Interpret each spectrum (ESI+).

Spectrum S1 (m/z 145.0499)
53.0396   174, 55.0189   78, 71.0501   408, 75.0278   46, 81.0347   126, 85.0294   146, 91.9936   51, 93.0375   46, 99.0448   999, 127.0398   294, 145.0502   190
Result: Ion formula C6H9O4+; adduct and structure open. Eluted at 1.2 min.

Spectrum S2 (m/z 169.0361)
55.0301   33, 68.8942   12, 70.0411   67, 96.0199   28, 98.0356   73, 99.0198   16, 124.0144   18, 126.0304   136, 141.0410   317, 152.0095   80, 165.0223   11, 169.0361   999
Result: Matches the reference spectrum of Uric acid. Formula C5H4N4O3, ion [M+H]+, structure O=c1[nH]c(=O)c2[nH]c(=O)[nH]c2[nH]1. (Organoheterocyclic compounds > Imidazopyrimidines). Eluted at 1.2 min.

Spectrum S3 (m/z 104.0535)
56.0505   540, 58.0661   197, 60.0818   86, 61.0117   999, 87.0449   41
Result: Ion formula C4H10NS+; adduct and structure open. May be an in-source fragment. Eluted at 1.2 min.

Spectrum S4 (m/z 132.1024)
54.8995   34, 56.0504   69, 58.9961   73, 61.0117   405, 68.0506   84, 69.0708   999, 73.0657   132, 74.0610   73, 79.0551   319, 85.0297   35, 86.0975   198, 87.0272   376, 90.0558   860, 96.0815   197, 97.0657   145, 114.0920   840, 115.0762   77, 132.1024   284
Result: Likely formula C6H13NO2 ([M+H]+, ion C6H14NO2+). Eluted at 1.2 min.
Candidates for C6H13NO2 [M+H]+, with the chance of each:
- 10% Aminocaproic acid, NCCCCCC(=O)O
- 3% 4-amino-2-hydroxyhexan-3-one, CCC(N)C(=O)C(C)O
- 87% not listed

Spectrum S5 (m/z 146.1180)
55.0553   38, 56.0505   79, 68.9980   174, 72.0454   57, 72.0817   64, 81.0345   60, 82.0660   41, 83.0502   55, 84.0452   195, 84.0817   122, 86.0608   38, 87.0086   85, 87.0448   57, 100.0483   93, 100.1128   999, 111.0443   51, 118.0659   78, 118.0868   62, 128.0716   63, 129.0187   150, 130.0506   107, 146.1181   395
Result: Ion formula C7H16NO2+; adduct and structure open. Likely class: Carboxylic acids and derivatives. Eluted at 1.3 min.

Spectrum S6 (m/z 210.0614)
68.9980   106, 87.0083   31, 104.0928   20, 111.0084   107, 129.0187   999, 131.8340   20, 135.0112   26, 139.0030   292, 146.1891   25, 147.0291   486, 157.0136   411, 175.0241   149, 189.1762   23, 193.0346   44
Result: Level 2: Citric acid | C6H8O7 | [M+NH4]+ | OC(CC(=O)O)(CC(=O)O)C(=O)O. Belongs to Organic acids and derivatives > Carboxylic acids and derivatives. Eluted at 1.3 min.

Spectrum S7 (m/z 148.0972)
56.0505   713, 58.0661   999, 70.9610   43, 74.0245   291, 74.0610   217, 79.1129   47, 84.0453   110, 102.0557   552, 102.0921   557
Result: Ion formula C6H14NO3+; adduct and structure open. Likely class: Carboxylic acids and derivatives. Eluted at 1.3 min.

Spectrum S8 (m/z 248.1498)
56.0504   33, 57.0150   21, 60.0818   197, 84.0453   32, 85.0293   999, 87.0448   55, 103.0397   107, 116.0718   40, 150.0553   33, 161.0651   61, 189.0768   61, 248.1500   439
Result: CAR 4:0;O, C11H21NO5, [M+H]+; acylcarnitine by its class-specific fragments. The places of the oxygens and of any double bond are not determined. Eluted at 1.3 min.

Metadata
Sample origin: Mus musculus domesticus
Instrument: Q Exactive
Study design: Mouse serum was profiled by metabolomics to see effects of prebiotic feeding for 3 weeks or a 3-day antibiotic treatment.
Sample: material: serum
Study: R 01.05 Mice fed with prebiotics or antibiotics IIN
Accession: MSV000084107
